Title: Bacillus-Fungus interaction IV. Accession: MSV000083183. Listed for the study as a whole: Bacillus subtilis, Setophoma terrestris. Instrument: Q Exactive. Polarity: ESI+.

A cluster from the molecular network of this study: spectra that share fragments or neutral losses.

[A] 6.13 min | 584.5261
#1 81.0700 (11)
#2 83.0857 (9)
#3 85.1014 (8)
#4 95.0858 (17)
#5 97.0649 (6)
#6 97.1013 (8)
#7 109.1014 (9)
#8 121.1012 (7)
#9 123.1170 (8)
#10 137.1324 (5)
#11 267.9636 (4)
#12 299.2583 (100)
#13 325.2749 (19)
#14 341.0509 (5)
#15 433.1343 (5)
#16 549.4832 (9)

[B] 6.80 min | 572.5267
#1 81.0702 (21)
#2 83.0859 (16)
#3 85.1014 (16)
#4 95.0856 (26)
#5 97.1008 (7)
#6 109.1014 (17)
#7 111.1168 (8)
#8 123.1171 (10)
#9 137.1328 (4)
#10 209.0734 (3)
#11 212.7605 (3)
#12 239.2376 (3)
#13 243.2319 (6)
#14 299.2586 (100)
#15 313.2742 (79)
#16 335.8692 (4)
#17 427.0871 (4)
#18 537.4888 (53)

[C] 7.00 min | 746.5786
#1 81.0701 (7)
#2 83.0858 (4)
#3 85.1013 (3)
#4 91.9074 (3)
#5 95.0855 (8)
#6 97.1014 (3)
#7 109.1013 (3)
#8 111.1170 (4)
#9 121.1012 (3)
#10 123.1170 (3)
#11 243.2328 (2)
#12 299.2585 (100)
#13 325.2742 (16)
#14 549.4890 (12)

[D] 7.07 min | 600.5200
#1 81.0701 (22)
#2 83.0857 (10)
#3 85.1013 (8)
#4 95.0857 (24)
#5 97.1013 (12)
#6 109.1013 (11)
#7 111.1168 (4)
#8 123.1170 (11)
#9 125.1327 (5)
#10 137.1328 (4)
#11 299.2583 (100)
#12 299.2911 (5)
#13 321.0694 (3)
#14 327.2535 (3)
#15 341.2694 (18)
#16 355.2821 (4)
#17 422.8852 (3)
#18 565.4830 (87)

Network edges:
D - B: 27.9933 (+CO)
A - B: 11.9994 (+C)
C - A: 162.0526 (+C6H10O5)

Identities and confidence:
D: Ion C35H70NO6+, likely [M+NH4]+ of C35H66O6; structure open. Likely class: Glycerolipids.
B: Fragment formulas: 537.4888 C34H65O4+, 313.2742 C19H37O3+, 299.2586 C18H35O3+. Fragments are those of a diacylglycerol. Mass fits DG 15:0_16:0, C34H66O5, as [M+NH4]+.
A: Ion C35H70NO5+, likely [M+NH4]+ of C35H66O5; structure open. Likely class: Glycerolipids.
C: [M+NH4]+ of MGDG 15:0_17:1, C41H76O10 (rule-based lipid annotation).
